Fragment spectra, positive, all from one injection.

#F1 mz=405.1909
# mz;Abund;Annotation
95.086;20;C7H11+
107.086;23;C8H11+
123.081;22;
145.101;20;C11H13+
281.154;21;C19H21O2+
295.169;19;C20H23O2+
299.164;21;C19H23O3+
323.164;21;C21H23O3+ (CH6O4 lost)
327.160;20;C20H23O4+ (C2H6O3 lost)
341.175;33;C21H25O4+ (CH2O2 + H2O lost)
359.186;29;C21H27O5+ (CH2O2 lost)
369.170;31;C22H25O5+ (2 H2O lost)
387.180;52;C22H27O6+ (H2O lost)
405.191;100;C22H29O7+ (precursor)
What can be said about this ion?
Likely formula C22H28O7 ([M+H]+, ion C22H29O7+). (p = 0.92). Retention time: 402 s.

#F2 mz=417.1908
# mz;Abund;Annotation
81.070;21;C6H9+
109.065;23;C7H9O+
119.086;25;C9H11+
121.101;24;
135.080;23;C9H11O+
221.190;21;C15H25O+
239.200;25;
311.164;22;C20H23O3+
353.175;33;C22H25O4+ (CH2O2 + H2O lost)
371.187;33;
381.170;29;C23H25O5+ (2 H2O lost)
399.141;24;
399.181;56;C23H27O6+ (H2O lost)
417.190;100;C23H29O7+ (precursor)
Best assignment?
The ion is C23H29O7+. (p = 1.00). Retention time: 403 s.

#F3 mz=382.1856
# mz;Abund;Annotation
123.080;32;
125.060;73;C7H9O2+
151.075;31;C9H11O2+
205.086;67;C12H13O3+
255.138;33;C17H19O2+
283.133;39;C18H19O3+ (CH9NO4 lost)
301.143;44;C18H21O4+ (CH7NO3 lost)
311.128;45;C19H19O4+ (H9NO3 lost)
319.154;41;C18H23O5+ (CH5NO2 lost)
329.138;68;C19H21O5+ (2 H2O + NH3 lost)
329.175;36;
347.149;100;C19H23O6+ (H2O + NH3 lost)
347.186;56;
365.159;73;C19H25O7+ (NH3 lost)
Annotation?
Likely formula C19H24O7 ([M+NH4]+, ion C19H28NO7+). (p = 0.99). Retention time: 404 s.

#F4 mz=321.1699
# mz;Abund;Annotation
95.086;25;C7H11+
107.086;25;C8H11+
109.101;21;C8H13+
119.086;23;C9H11+
133.101;21;
145.101;22;C11H13+
243.138;24;C16H19O2+ (C2H6O3 lost)
257.154;31;C17H21O2+ (CH2O2 + H2O lost)
261.149;25;C16H21O3+ (C2H4O2 lost)
275.164;31;C17H23O3+ (CH2O2 lost)
285.148;27;C18H21O3+ (2 H2O lost)
303.159;55;C18H23O4+ (H2O lost)
303.230;23;
321.168;100;C18H25O5+ (precursor)
Which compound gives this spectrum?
Likely formula C18H24O5 ([M+H]+, ion C18H25O5+). (p = 0.87). Retention time: 405 s.

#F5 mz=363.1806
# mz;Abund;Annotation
81.070;19;C6H9+
95.086;20;C7H11+
107.086;20;C8H11+
187.112;22;C13H15O+
229.122;19;C15H17O2+
257.154;23;C17H21O2+
271.169;19;C18H23O2+ (C2H4O4 lost)
285.149;21;C18H21O3+ (C2H6O3 lost)
299.164;41;C19H23O3+ (CH2O2 + H2O lost)
317.175;35;C19H25O4+ (CH2O2 lost)
322.201;21;
327.159;37;C20H23O4+ (2 H2O lost)
345.170;58;C20H25O5+ (H2O lost)
363.179;100;C20H27O6+ (precursor)
Which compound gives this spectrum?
The ion is C20H27O6+. (p = 1.00). Retention time: 406 s.

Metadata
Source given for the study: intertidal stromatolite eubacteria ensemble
Mass spectrometer: Q Exactive
Study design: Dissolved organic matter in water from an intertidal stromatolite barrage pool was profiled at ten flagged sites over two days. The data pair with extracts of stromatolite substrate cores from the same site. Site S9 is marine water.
Sample: site: S5; setting: stromatolite barrage pool; material: pool water (dissolved organic matter); method: C18 reverse phase, positive ESI, Q Exactive
Data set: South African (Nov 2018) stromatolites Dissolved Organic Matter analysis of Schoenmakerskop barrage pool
